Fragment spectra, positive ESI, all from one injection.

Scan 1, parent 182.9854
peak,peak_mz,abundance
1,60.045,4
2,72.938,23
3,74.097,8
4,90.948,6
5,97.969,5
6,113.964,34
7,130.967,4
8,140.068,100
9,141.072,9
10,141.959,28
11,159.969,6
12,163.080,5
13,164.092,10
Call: No confident match or formula. Elutes at 8.9 min.

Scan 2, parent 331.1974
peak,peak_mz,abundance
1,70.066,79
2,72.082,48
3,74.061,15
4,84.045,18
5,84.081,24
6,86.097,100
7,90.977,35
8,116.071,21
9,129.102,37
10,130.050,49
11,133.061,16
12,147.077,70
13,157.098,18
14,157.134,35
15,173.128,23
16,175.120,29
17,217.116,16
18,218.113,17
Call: C14H27N4O5+; most likely C14H26N4O5 as [M+H]+. No structure assigned. Estimated probability 0.98. Elutes at 9.4 min.
Annotated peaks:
- m/z 218.113 C8H16N3O4+ (C6H11NO lost)
- m/z 175.120 C6H15N4O2+ (C8H12O3 lost)
- m/z 173.128 C8H17N2O2+ (C6H10N2O3 lost)
- m/z 157.134 C8H17N2O+ (C6H10N2O4 lost)
- m/z 157.098 C7H13N2O2+ (C7H14N2O3 lost)
- m/z 147.077 C5H11N2O3+ (C9H16N2O2 lost)
- m/z 133.061 C4H9N2O3+ (C10H18N2O2 lost)
- m/z 130.050 C5H8NO3+
- m/z 129.102 C6H13N2O+
- m/z 116.071 C5H10NO2+
- m/z 86.097 C5H12N+
- m/z 84.081 C5H10N+
- m/z 84.045 C4H6NO+
- m/z 74.061 C3H8NO+
- m/z 72.082 C4H10N+
- m/z 70.066 C4H8N+

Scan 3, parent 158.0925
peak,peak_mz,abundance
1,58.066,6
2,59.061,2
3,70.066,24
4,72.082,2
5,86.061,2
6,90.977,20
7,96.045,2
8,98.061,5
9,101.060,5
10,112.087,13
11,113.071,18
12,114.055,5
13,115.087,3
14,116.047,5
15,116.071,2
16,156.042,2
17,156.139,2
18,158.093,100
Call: Composition C6H12N3O2+; not identified further. Estimated probability 0.99. Elutes at 8.8 min.
Annotated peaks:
- m/z 158.093 precursor
- m/z 116.071 C5H10NO2+ (CH2N2 lost)
- m/z 115.087 C5H11N2O+ (HNCO lost)
- m/z 114.055 C5H8NO2+ (CH4N2 lost)
- m/z 113.071 C5H9N2O+ (CH3NO lost)
- m/z 112.087 C5H10N3+ (CH2O2 lost)
- m/z 101.060 C5H9O2+ (CH3N3 lost)
- m/z 98.061 C5H8NO+ (CH4N2O lost)
- m/z 96.045 C5H6NO+ (CH6N2O lost)
- m/z 86.061 C4H8NO+ (C2H4N2O lost)
- m/z 72.082 C4H10N+ (C2H2N2O2 lost)
- m/z 70.066 C4H8N+ (C2H4N2O2 lost)
- m/z 59.061 C2H7N2+ (C4H5NO2 lost)
- m/z 58.066 C3H8N+ (C3H4N2O2 lost)

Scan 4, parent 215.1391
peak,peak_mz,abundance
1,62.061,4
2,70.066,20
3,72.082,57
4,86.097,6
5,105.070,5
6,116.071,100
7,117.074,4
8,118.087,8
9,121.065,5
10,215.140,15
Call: [M+H]+ of Valylproline (C10H18N2O3); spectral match. CC(C)C(N)C(=O)N1CCCC1C(=O)O. Class: Organic acids and derivatives / Carboxylic acids and derivatives. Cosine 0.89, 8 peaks. Elutes at 8.7 min.
Annotated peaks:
- m/z 215.140 precursor
- m/z 118.087 C5H12NO2+ (C5H7NO lost)
- m/z 116.071 C5H10NO2+ from *N1CCCC1C(=O)O
- m/z 86.097 C5H12N+ (C5H7NO3 lost)
- m/z 72.082 C4H10N+ valine immonium
- m/z 70.066 C4H8N+ pyrrolinium (proline/pyrrolidine immonium)

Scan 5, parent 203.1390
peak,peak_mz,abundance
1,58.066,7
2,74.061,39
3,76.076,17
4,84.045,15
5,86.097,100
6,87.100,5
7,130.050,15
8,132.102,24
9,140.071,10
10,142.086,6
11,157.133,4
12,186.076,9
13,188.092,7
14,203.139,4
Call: C9H19N2O3+; most likely C9H18N2O3 as [M+H]+. No structure assigned. Likely class: Carboxylic acids and derivatives. Estimated probability 0.95. Elutes at 8.5 min.
Annotated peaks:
- m/z 203.139 precursor
- m/z 142.086 C7H12NO2+ (C2H7NO lost)
- m/z 140.071 C7H10NO2+ (C2H9NO lost)
- m/z 132.102 C6H14NO2+ (C3H5NO lost)
- m/z 130.050 C5H8NO3+ (C4H11N lost)
- m/z 86.097 C5H12N+ (C4H7NO3 lost)
- m/z 84.045 C4H6NO+ (C5H13NO2 lost)
- m/z 76.076 C3H10NO+ (C6H9NO2 lost)
- m/z 74.061 C3H8NO+ (C6H11NO2 lost)
- m/z 58.066 C3H8N+ (C6H11NO3 lost)

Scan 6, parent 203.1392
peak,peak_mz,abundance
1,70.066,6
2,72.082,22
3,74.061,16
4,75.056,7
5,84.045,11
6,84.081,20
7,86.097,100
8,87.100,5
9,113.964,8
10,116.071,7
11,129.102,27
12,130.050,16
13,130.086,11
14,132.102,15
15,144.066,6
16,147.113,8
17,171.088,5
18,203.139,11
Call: C9H19N2O3+; most likely C9H18N2O3 as [M+H]+. No structure assigned. Estimated probability 0.92. Elutes at 8.8 min.
Annotated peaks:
- m/z 203.139 precursor
- m/z 147.113 C6H15N2O2+ (C3H4O lost)
- m/z 144.066 C6H10NO3+ (C3H9N lost)
- m/z 132.102 C6H14NO2+ (C3H5NO lost)
- m/z 130.086 C6H12NO2+ (C3H7NO lost)
- m/z 130.050 C5H8NO3+ (C4H11N lost)
- m/z 129.102 C6H13N2O+ (C3H6O2 lost)
- m/z 116.071 C5H10NO2+ (C4H9NO lost)
- m/z 86.097 C5H12N+ (C4H7NO3 lost)
- m/z 84.081 C5H10N+ (C4H9NO3 lost)
- m/z 84.045 C4H6NO+ (C5H13NO2 lost)
- m/z 75.056 C2H7N2O+ (C7H12O2 lost)
- m/z 74.061 C3H8NO+ (C6H11NO2 lost)
- m/z 72.082 C4H10N+ (C5H9NO3 lost)
- m/z 70.066 C4H8N+ (C5H11NO3 lost)
Possible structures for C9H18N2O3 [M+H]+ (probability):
- Ala-Ile, CCC(C)C(NC(=O)C(C)N)C(=O)O: 13%
- Ala-Leu, CC(C)CC(NC(=O)C(C)N)C(=O)O: 4%
- not listed: 83%

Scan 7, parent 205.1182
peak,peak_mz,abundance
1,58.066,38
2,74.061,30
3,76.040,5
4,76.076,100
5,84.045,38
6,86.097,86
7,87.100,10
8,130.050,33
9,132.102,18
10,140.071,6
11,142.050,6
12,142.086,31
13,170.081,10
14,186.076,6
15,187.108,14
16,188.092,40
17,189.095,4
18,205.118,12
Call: C8H17N2O4+; most likely C8H16N2O4 as [M+H]+. No structure assigned. Likely class: Carboxylic acids and derivatives. Estimated probability 0.93. Elutes at 8.5 min.
Annotated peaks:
- m/z 205.118 precursor
- m/z 188.092 C8H14NO4+ (NH3 lost)
- m/z 187.108 C8H15N2O3+ (H2O lost)
- m/z 170.081 C8H12NO3+ (H2O + NH3 lost)
- m/z 142.086 C7H12NO2+ (CH5NO2 lost)
- m/z 142.050 C6H8NO3+ (C2H9NO lost)
- m/z 140.071 C7H10NO2+ (CH7NO2 lost)
- m/z 132.102 C6H14NO2+ (C2H3NO2 lost)
- m/z 130.050 C5H8NO3+ (C3H9NO lost)
- m/z 86.097 C5H12N+ (C3H5NO4 lost)
- m/z 84.045 C4H6NO+ (C4H11NO3 lost)
- m/z 76.076 C3H10NO+ (C5H7NO3 lost)
- m/z 76.040 C2H6NO2+ (C6H11NO2 lost)
- m/z 74.061 C3H8NO+ (C5H9NO3 lost)
- m/z 58.066 C3H8N+ (C5H9NO4 lost)

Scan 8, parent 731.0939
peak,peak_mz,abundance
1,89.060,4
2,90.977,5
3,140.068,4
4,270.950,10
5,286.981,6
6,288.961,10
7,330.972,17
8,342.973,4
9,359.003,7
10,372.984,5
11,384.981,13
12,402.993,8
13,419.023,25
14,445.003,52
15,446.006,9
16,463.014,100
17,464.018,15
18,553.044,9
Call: Unassigned. Elutes at 9.0 min.

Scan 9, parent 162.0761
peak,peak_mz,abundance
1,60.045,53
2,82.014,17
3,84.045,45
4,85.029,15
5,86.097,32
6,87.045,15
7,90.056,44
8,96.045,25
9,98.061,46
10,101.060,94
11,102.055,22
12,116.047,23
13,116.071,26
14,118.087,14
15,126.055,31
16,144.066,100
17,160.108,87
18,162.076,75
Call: Composition C6H12NO4+; not identified further. Estimated probability 1.00. Elutes at 8.7 min.
Annotated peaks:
- m/z 162.076 precursor
- m/z 144.066 C6H10NO3+ (H2O lost)
- m/z 126.055 C6H8NO2+ (2 H2O lost)
- m/z 118.087 C5H12NO2+ (CO2 lost)
- m/z 116.071 C5H10NO2+ (CH2O2 lost)
- m/z 102.055 C4H8NO2+ (C2H4O2 lost)
- m/z 101.060 C5H9O2+ (CH3NO2 lost)
- m/z 98.061 C5H8NO+ (CH2O2 + H2O lost)
- m/z 96.045 C5H6NO+ (CH6O3 lost)
- m/z 90.056 C3H8NO2+ (C3H4O2 lost)
- m/z 87.045 C4H7O2+ (C2H5NO2 lost)
- m/z 85.029 C4H5O2+ (C2H7NO2 lost)
- m/z 84.045 C4H6NO+ (C2H6O3 lost)
- m/z 60.045 C2H6NO+ (C4H6O3 lost)
Possible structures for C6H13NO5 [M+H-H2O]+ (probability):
- Nojirimycin, OCC1NC(O)C(O)C(O)C1O: 45%
- 5-[(1S)-1,2-dihydroxyethyl]pyrrolidine-2,3,4-triol, OCC(O)C1NC(O)C(O)C1O: 7%
- 2-(hydroxymethyl)piperidine-2,3,4,5-tetrol, OCC1(O)NCC(O)C(O)C1O: 4%
- 1-hydroxy-2-(hydroxymethyl)piperidine-3,4,5-triol, OCC1C(O)C(O)C(O)CN1O: 3%
- not listed: 41%

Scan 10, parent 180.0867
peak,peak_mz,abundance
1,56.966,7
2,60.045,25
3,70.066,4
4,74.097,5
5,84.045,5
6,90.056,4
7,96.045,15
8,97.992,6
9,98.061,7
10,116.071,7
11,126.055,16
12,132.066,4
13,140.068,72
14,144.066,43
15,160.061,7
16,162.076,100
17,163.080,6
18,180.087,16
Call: C6H14NO5+; most likely C6H13NO5 as [M+H]+. No structure assigned. Estimated probability 0.98. Elutes at 9.0 min.
Annotated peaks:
- m/z 180.087 precursor
- m/z 162.076 C6H12NO4+ (H2O lost)
- m/z 144.066 C6H10NO3+ (2 H2O lost)
- m/z 132.066 C5H10NO3+ (CH4O2 lost)
- m/z 126.055 C6H8NO2+ (3 H2O lost)
- m/z 116.071 C5H10NO2+ (CH2O2 + H2O lost)
- m/z 98.061 C5H8NO+ (CH6O4 lost)
- m/z 96.045 C5H6NO+ (CH8O4 lost)
- m/z 90.056 C3H8NO2+ (C3H6O3 lost)
- m/z 84.045 C4H6NO+ (C2H8O4 lost)
- m/z 74.097 C4H12N+ (C2H2O5 lost)
- m/z 70.066 C4H8N+ (C2H6O5 lost)
- m/z 60.045 C2H6NO+ (C4H8O4 lost)
Possible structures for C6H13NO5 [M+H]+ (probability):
- Nojirimycin, OCC1NC(O)C(O)C(O)C1O: 10%
- Glucosamine, NC1C(O)OC(CO)C(O)C1O: 5%
- not listed: 85%

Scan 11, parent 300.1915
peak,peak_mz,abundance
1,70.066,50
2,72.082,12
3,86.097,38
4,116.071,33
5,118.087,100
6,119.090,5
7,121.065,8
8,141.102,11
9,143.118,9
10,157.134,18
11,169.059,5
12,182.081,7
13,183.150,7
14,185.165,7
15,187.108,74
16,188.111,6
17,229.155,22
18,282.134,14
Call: C14H26N3O4+; most likely C14H25N3O4 as [M+H]+. No structure assigned. Estimated probability 0.96. Elutes at 8.6 min.
Annotated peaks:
- m/z 229.155 C11H21N2O3+ (C3H5NO lost)
- m/z 187.108 C8H15N2O3+ (C6H11NO lost)
- m/z 185.165 C10H21N2O+ (C4H5NO3 lost)
- m/z 183.150 C10H19N2O+ (C4H7NO3 lost)
- m/z 182.081 C9H12NO3+ (C5H14N2O lost)
- m/z 157.134 C8H17N2O+ (C6H9NO3 lost)
- m/z 143.118 C7H15N2O+ (C7H11NO3 lost)
- m/z 141.102 C7H13N2O+ (C7H13NO3 lost)
- m/z 121.065 C8H9O+ (C6H17N3O3 lost)
- m/z 118.087 C5H12NO2+ (C9H14N2O2 lost)
- m/z 116.071 C5H10NO2+ (C9H16N2O2 lost)
- m/z 86.097 C5H12N+
- m/z 72.082 C4H10N+
- m/z 70.066 C4H8N+

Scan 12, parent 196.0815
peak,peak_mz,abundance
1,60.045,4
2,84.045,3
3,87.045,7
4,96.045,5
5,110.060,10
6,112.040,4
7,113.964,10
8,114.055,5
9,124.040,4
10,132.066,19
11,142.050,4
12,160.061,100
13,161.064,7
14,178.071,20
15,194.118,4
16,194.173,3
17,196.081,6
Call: C6H14NO6+; most likely C6H13NO6 as [M+H]+. No structure assigned. Estimated probability 1.00. Elutes at 8.6 min.
Annotated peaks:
- m/z 196.081 precursor
- m/z 178.071 C6H12NO5+ (H2O lost)
- m/z 160.061 C6H10NO4+ (2 H2O lost)
- m/z 132.066 C5H10NO3+ (CH2O2 + H2O lost)
- m/z 114.055 C5H8NO2+ (CH6O4 lost)
- m/z 112.040 C5H6NO2+ (CH8O4 lost)
- m/z 96.045 C5H6NO+ (CH8O5 lost)
- m/z 87.045 C4H7O2+ (C2H7NO4 lost)
- m/z 60.045 C2H6NO+ (C4H8O5 lost)
Possible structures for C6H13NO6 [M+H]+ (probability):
- Glucosaminate, NC(C(=O)O)C(O)C(O)C(O)CO: 46%
- 5-amino-2,3,4,6-tetrahydroxyhexanoic acid, NC(CO)C(O)C(O)C(O)C(=O)O: 6%
- 3-amino-6-(dihydroxymethyl)oxane-2,4,5-triol, NC1C(O)OC(C(O)O)C(O)C1O: 5%
- 2-(hydroxymethyl)piperidine-2,3,4,5,6-pentol, OCC1(O)NC(O)C(O)C(O)C1O: 4%
- not listed: 39%

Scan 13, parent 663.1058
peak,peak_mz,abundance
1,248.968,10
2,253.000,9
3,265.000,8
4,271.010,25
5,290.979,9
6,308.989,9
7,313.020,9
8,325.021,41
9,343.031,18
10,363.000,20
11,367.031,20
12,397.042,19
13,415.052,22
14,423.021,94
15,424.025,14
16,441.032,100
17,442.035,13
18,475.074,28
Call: No confident match or formula. Elutes at 9.3 min.

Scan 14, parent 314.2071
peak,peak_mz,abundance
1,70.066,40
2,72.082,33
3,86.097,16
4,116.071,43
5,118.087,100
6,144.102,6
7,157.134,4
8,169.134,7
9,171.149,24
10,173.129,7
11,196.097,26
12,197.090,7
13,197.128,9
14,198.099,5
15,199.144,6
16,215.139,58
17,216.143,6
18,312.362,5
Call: C15H28N3O4+; most likely C15H27N3O4 as [M+H]+. No structure assigned. Estimated probability 0.98. Elutes at 8.6 min.
Annotated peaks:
- m/z 215.139 C10H19N2O3+ (C5H9NO lost)
- m/z 199.144 C10H19N2O2+ (C5H9NO2 lost)
- m/z 196.097 C10H14NO3+ (C5H14N2O lost)
- m/z 173.129 C8H17N2O2+ (C7H11NO2 lost)
- m/z 171.149 C9H19N2O+ (C6H9NO3 lost)
- m/z 169.134 C9H17N2O+ (C6H11NO3 lost)
- m/z 157.134 C8H17N2O+ (C7H11NO3 lost)
- m/z 144.102 C7H14NO2+ (C8H14N2O2 lost)
- m/z 118.087 C5H12NO2+ (C10H16N2O2 lost)
- m/z 116.071 C5H10NO2+ (C10H18N2O2 lost)
- m/z 86.097 C5H12N+
- m/z 72.082 C4H10N+
- m/z 70.066 C4H8N+
Possible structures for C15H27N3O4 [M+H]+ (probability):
- Val-Val-Pro, CC(C)C(N)C(=O)NC(C(=O)N1CCCC1C(=O)O)C(C)C: 44%
- Pro-Val-Val, CC(C)C(NC(=O)C(NC(=O)C1CCCN1)C(C)C)C(=O)O: 4%
- Val-Pro-Val, CC(C)C(N)C(=O)N1CCCC1C(=O)NC(C(=O)O)C(C)C: 3%
- not listed: 49%

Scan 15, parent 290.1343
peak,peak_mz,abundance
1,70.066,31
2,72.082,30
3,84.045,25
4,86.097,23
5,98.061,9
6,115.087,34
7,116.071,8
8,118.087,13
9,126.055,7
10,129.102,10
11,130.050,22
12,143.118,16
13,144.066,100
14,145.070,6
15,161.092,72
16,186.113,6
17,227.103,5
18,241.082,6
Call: C11H20N3O6+; most likely C11H19N3O6 as [M+H]+. No structure assigned. Likely class: Carboxylic acids and derivatives. Estimated probability 0.97. Elutes at 8.4 min.
Annotated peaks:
- m/z 241.082 C10H13N2O5+ (CH7NO lost)
- m/z 227.103 C10H15N2O4+ (CH5NO2 lost)
- m/z 186.113 C9H16NO3+ (C2H4N2O3 lost)
- m/z 161.092 C6H13N2O3+ (C5H7NO3 lost)
- m/z 144.066 C6H10NO3+ (C5H10N2O3 lost)
- m/z 143.118 C7H15N2O+ (C4H5NO5 lost)
- m/z 130.050 C5H8NO3+ (C6H12N2O3 lost)
- m/z 129.102 C6H13N2O+ (C5H7NO5 lost)
- m/z 126.055 C6H8NO2+ (C5H12N2O4 lost)
- m/z 118.087 C5H12NO2+ (C6H8N2O4 lost)
- m/z 116.071 C5H10NO2+ (C6H10N2O4 lost)
- m/z 115.087 C5H11N2O+ (C6H9NO5 lost)
- m/z 98.061 C5H8NO+ (C6H12N2O5 lost)
- m/z 86.097 C5H12N+
- m/z 84.045 C4H6NO+
- m/z 72.082 C4H10N+
- m/z 70.066 C4H8N+

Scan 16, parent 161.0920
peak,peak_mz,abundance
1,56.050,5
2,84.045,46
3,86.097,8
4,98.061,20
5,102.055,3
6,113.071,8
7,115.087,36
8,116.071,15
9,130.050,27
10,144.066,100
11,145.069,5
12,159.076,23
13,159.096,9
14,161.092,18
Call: Composition C6H13N2O3+; not identified further. Estimated probability 1.00. Possibly an in-source product of scan 15. Elutes at 8.4 min.
Annotated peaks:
- m/z 161.092 precursor
- m/z 144.066 C6H10NO3+ (NH3 lost)
- m/z 130.050 C5H8NO3+ (CH5N lost)
- m/z 116.071 C5H10NO2+ (CH3NO lost)
- m/z 115.087 C5H11N2O+ (CH2O2 lost)
- m/z 113.071 C5H9N2O+ (CH4O2 lost)
- m/z 98.061 C5H8NO+ (CH5NO2 lost)
- m/z 86.097 C5H12N+ (CHNO3 lost)
- m/z 84.045 C4H6NO+ (C2H7NO2 lost)
- m/z 56.050 C3H6N+ (C3H7NO3 lost)

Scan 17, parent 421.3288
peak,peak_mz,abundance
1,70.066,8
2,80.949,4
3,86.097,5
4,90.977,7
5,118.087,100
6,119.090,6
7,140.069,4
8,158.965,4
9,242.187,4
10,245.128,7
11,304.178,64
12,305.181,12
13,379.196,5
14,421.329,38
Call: Unassigned. Elutes at 9.2 min.

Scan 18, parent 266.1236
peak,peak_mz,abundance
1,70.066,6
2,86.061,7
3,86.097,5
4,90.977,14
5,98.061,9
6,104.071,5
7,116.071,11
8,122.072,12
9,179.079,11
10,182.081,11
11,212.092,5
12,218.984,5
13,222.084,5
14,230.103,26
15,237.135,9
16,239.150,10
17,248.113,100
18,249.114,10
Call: C10H20NO7+; most likely C10H19NO7 as [M+H]+. No structure assigned. Estimated probability 0.97. Elutes at 9.3 min.
Annotated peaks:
- m/z 248.113 C10H18NO6+ (H2O lost)
- m/z 230.103 C10H16NO5+ (2 H2O lost)
- m/z 212.092 C10H14NO4+ (3 H2O lost)
- m/z 182.081 C9H12NO3+ (CH8O4 lost)
- m/z 116.071 C5H10NO2+ (C5H10O5 lost)
- m/z 104.071 C4H10NO2+ (C6H10O5 lost)
- m/z 98.061 C5H8NO+ (C5H12O6 lost)
- m/z 86.097 C5H12N+ (C5H8O7 lost)
- m/z 86.061 C4H8NO+ (C6H12O6 lost)
- m/z 70.066 C4H8N+ (C6H12O7 lost)
Possible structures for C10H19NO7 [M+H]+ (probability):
- 1-[(3-carboxypropyl)amino]-1-deoxy-fructofuranose, O=C(O)CCCNCC1(O)OC(CO)C(O)C1O: 6%
- O=CC(NCCCC(=O)O)C(O)C(O)C(O)CO (in silico): 4%
- not listed: 90%

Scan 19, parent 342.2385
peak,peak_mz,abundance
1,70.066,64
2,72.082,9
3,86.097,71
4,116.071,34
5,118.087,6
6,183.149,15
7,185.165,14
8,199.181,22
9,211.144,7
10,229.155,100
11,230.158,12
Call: diprotin A, CCC(C)C(N)C(=O)N1CCCC1C(=O)NC(C(=O)O)C(C)CC or a close isomer (C17H31N3O4, [M+H]+). Likely class: Carboxylic acids and derivatives. Estimated probability 0.95. Elutes at 8.4 min.
Annotated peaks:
- m/z 229.155 C11H21N2O3+ (C6H11NO lost)
- m/z 211.144 C11H19N2O2+ (C6H13NO2 lost)
- m/z 199.181 C11H23N2O+ (C6H9NO3 lost)
- m/z 185.165 C10H21N2O+ (C7H11NO3 lost)
- m/z 183.149 C10H19N2O+ (C7H13NO3 lost)
- m/z 118.087 C5H12NO2+
- m/z 116.071 C5H10NO2+
- m/z 86.097 C5H12N+
- m/z 72.082 C4H10N+
- m/z 70.066 C4H8N+
Possible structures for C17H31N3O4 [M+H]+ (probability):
- diprotin A, CCC(C)C(N)C(=O)N1CCCC1C(=O)NC(C(=O)O)C(C)CC: 14%
- Leu-Pro-Ile, CCC(C)C(NC(=O)C1CCCN1C(=O)C(N)CC(C)C)C(=O)O: 4%
- Ile-Pro-Leu, CCC(C)C(N)C(=O)N1CCCC1C(=O)NC(CC(C)C)C(=O)O: 4%
- not listed: 78%

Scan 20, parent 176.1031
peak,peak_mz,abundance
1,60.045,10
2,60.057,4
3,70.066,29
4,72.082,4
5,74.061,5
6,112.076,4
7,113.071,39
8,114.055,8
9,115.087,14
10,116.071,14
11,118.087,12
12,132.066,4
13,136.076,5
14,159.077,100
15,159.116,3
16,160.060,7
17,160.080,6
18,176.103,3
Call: [M+H]+, C6H13N3O3, NC(=O)NCCCC(N)C(=O)O, Citrulline [level 2]. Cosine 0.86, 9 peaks. Elutes at 9.0 min.
Annotated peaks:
- m/z 176.103 precursor
- m/z 159.077 C6H11N2O3+ (NH3 lost)
- m/z 118.087 C5H12NO2+ from *CCCC(N)C(=O)O
- m/z 116.071 C5H10NO2+ from *CCCC(N)C(=O)O
- m/z 115.087 C5H11N2O+ (CH3NO2 lost)
- m/z 114.055 C5H8NO2+ (CH6N2O lost)
- m/z 113.071 C5H9N2O+ (CH5NO2 lost)
- m/z 70.066 C4H8N+ (C2H6N2O3 lost)

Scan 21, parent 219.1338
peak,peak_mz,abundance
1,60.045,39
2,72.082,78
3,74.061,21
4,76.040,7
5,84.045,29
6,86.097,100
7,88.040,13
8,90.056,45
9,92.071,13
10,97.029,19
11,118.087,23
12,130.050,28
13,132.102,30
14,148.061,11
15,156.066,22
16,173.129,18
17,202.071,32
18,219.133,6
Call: C9H19N2O4+; most likely C9H18N2O4 as [M+H]+. No structure assigned. Likely class: Carboxylic acids and derivatives. Estimated probability 0.93. Elutes at 8.5 min.
Annotated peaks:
- m/z 219.133 precursor
- m/z 173.129 C8H17N2O2+ (CH2O2 lost)
- m/z 156.066 C7H10NO3+ (C2H9NO lost)
- m/z 148.061 C5H10NO4+ (C4H9N lost)
- m/z 132.102 C6H14NO2+ (C3H5NO2 lost)
- m/z 130.050 C5H8NO3+ (C4H11NO lost)
- m/z 118.087 C5H12NO2+ (C4H7NO2 lost)
- m/z 97.029 C5H5O2+ (C4H14N2O2 lost)
- m/z 92.071 C3H10NO2+ (C6H9NO2 lost)
- m/z 90.056 C3H8NO2+ (C6H11NO2 lost)
- m/z 88.040 C3H6NO2+ (C6H13NO2 lost)
- m/z 86.097 C5H12N+ (C4H7NO4 lost)
- m/z 84.045 C4H6NO+ (C5H13NO3 lost)
- m/z 76.040 C2H6NO2+ (C7H13NO2 lost)
- m/z 74.061 C3H8NO+ (C6H11NO3 lost)
- m/z 72.082 C4H10N+ (C5H9NO4 lost)
- m/z 60.045 C2H6NO+ (C7H13NO3 lost)
Possible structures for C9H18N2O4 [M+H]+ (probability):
- Ser-Ile, CCC(C)C(NC(=O)C(N)CO)C(=O)O: 8%
- Serylleucine, CC(C)CC(NC(=O)C(N)CO)C(=O)O: 5%
- not listed: 87%

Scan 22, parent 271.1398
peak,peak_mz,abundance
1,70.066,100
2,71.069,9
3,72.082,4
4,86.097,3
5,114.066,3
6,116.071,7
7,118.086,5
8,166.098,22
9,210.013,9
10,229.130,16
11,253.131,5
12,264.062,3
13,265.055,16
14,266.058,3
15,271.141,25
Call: C11H19N4O4+; most likely C11H18N4O4 as [M+H]+. No structure assigned. Likely class: Carboxylic acids and derivatives. Estimated probability 0.92. Elutes at 8.6 min.
Annotated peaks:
- m/z 271.141 precursor
- m/z 253.131 C11H17N4O3+ (H2O lost)
- m/z 229.130 C9H17N4O3+ (C2H2O lost)
- m/z 166.098 C8H12N3O+ (C3H7NO3 lost)
- m/z 118.086 C5H12NO2+ (C6H7N3O2 lost)
- m/z 116.071 C5H10NO2+ (C6H9N3O2 lost)
- m/z 70.066 C4H8N+
Possible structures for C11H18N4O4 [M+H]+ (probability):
- CC(=O)NC(CCCNc1nc(O)c(C)[nH]1)C(=O)O: 48%
- not listed: 52%

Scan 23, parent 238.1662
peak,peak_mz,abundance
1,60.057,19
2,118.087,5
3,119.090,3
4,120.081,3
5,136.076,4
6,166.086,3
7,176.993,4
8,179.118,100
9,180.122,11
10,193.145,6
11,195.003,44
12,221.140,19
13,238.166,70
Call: C11H20N5O+; most likely C11H19N5O as [M+H]+. No structure assigned. Estimated probability 0.93. Elutes at 8.7 min.
Annotated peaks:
- m/z 238.166 precursor
- m/z 193.145 C10H17N4+ (CH3NO lost)
- m/z 179.118 C10H15N2O+ (CH5N3 lost)
Possible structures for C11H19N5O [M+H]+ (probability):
- Argvalin, CC(C)c1ncc(CCCN=C(N)N)[nH]c1=O: 39%
- not listed: 61%

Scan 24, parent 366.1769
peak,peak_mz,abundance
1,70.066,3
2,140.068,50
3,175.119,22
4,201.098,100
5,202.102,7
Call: C16H24N5O5+; most likely C16H23N5O5 as [M+H]+. No structure assigned. Estimated probability 0.98. Elutes at 8.6 min.
Annotated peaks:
- m/z 201.098 C7H13N4O3+ (C9H11NO2 lost)
- m/z 175.119 C6H15N4O2+ (C10H9NO3 lost)

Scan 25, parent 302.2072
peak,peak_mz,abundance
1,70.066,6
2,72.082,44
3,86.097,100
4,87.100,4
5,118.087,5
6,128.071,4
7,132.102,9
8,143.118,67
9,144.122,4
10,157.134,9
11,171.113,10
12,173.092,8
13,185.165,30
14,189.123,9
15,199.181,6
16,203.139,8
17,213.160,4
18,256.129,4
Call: C14H28N3O4+; most likely C14H27N3O4 as [M+H]+. No structure assigned. Estimated probability 0.95. Elutes at 8.4 min.
Annotated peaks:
- m/z 203.139 C9H19N2O3+ (C5H9NO lost)
- m/z 199.181 C11H23N2O+ (C3H5NO3 lost)
- m/z 189.123 C8H17N2O3+ (C6H11NO lost)
- m/z 185.165 C10H21N2O+ (C4H7NO3 lost)
- m/z 173.092 C7H13N2O3+ (C7H15NO lost)
- m/z 171.113 C8H15N2O2+ (C6H13NO2 lost)
- m/z 157.134 C8H17N2O+ (C6H11NO3 lost)
- m/z 143.118 C7H15N2O+ (C7H13NO3 lost)
- m/z 132.102 C6H14NO2+ (C8H14N2O2 lost)
- m/z 128.071 C6H10NO2+ (C8H18N2O2 lost)
- m/z 118.087 C5H12NO2+ (C9H16N2O2 lost)
- m/z 86.097 C5H12N+
- m/z 72.082 C4H10N+
- m/z 70.066 C4H8N+

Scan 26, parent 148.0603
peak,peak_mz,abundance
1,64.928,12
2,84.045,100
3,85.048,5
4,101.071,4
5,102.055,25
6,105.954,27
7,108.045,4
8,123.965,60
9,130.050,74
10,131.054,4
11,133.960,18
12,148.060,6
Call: [M+H]+ of C5H9NO4: glutamic acid, NC(CCC(=O)O)C(=O)O. Likely class: Carboxylic acids and derivatives. Estimated probability 0.94. Elutes at 8.5 min.
Annotated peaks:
- m/z 148.060 precursor
- m/z 130.050 C5H8NO3+ (H2O lost)
- m/z 102.055 C4H8NO2+ (CH2O2 lost)
- m/z 84.045 C4H6NO+ (CH2O2 + H2O lost)
Possible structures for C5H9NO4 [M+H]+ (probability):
- glutamic acid, NC(CCC(=O)O)C(=O)O: 94%
- not listed: 6%

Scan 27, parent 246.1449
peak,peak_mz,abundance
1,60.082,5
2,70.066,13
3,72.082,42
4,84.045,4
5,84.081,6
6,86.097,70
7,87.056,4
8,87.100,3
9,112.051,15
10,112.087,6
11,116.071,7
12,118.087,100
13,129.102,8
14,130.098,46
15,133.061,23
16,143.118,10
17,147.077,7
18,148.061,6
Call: Composition C10H20N3O4+; not identified further. Estimated probability 1.00. Elutes at 8.8 min.
Annotated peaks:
- m/z 148.061 C5H10NO4+ (C5H10N2 lost)
- m/z 147.077 C5H11N2O3+ (C5H9NO lost)
- m/z 143.118 C7H15N2O+ (C3H5NO3 lost)
- m/z 133.061 C4H9N2O3+ (C6H11NO lost)
- m/z 130.098 C5H12N3O+ (C5H8O3 lost)
- m/z 129.102 C6H13N2O+ (C4H7NO3 lost)
- m/z 118.087 C5H12NO2+ (C5H8N2O2 lost)
- m/z 116.071 C5H10NO2+ (C5H10N2O2 lost)
- m/z 112.087 C5H10N3+ (C5H10O4 lost)
- m/z 112.051 C4H6N3O+ (C6H14O3 lost)
- m/z 86.097 C5H12N+ (C5H8N2O4 lost)
- m/z 84.081 C5H10N+ (C5H10N2O4 lost)
- m/z 84.045 C4H6NO+ (C6H14N2O3 lost)
- m/z 72.082 C4H10N+ (C6H10N2O4 lost)
- m/z 70.066 C4H8N+ (C6H12N2O4 lost)
- m/z 60.082 C3H10N+ (C7H10N2O4 lost)

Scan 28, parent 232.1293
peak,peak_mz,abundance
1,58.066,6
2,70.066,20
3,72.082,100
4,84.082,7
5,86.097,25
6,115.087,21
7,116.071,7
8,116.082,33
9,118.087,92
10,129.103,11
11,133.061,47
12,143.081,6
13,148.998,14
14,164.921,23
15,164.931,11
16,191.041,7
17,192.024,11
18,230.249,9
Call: C9H18N3O4+; most likely C9H17N3O4 as [M+H]+. No structure assigned. Likely class: Carboxylic acids and derivatives. Estimated probability 0.99. Elutes at 9.0 min.
Annotated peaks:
- m/z 143.081 C6H11N2O2+ (C3H7NO2 lost)
- m/z 133.061 C4H9N2O3+ (C5H9NO lost)
- m/z 129.103 C6H13N2O+ (C3H5NO3 lost)
- m/z 118.087 C5H12NO2+ (C4H6N2O2 lost)
- m/z 116.082 C4H10N3O+ (C5H8O3 lost)
- m/z 116.071 C5H10NO2+ (C4H8N2O2 lost)
- m/z 115.087 C5H11N2O+ (C4H7NO3 lost)
- m/z 86.097 C5H12N+ (C4H6N2O4 lost)
- m/z 84.082 C5H10N+ (C4H8N2O4 lost)
- m/z 72.082 C4H10N+ (C5H8N2O4 lost)
- m/z 70.066 C4H8N+ (C5H10N2O4 lost)
- m/z 58.066 C3H8N+ (C6H10N2O4 lost)

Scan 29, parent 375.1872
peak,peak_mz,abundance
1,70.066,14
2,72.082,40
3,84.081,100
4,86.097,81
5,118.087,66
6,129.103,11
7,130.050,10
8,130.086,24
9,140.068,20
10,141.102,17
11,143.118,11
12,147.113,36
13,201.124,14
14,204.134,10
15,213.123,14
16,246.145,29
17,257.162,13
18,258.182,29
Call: C15H27N4O7+; most likely C15H26N4O7 as [M+H]+. No structure assigned. Estimated probability 0.98. Elutes at 8.6 min.
Annotated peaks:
- m/z 258.182 C12H24N3O3+ (C3H3NO4 lost)
- m/z 257.162 C11H21N4O3+ (C4H6O4 lost)
- m/z 246.145 C10H20N3O4+ (C5H7NO3 lost)
- m/z 213.123 C10H17N2O3+ (C5H10N2O4 lost)
- m/z 204.134 C8H18N3O3+ (C7H9NO4 lost)
- m/z 201.124 C9H17N2O3+ (C6H10N2O4 lost)
- m/z 147.113 C6H15N2O2+
- m/z 143.118 C7H15N2O+
- m/z 141.102 C7H13N2O+
- m/z 130.086 C6H12NO2+
- m/z 130.050 C5H8NO3+
- m/z 129.103 C6H13N2O+
- m/z 118.087 C5H12NO2+
- m/z 86.097 C5H12N+
- m/z 84.081 C5H10N+
- m/z 72.082 C4H10N+
- m/z 70.066 C4H8N+

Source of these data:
Source: Streptomyces nojiriensis
Acquired on: Q Exactive HF
Sample metadata: strain: JCM 3382; genome: CP071139; material: culture extract; genotype: wild type
Study: LC-MS/MS analaysis of Streptomyces nojiriensis JCM 3382 for secondary metabolite screening
MassIVE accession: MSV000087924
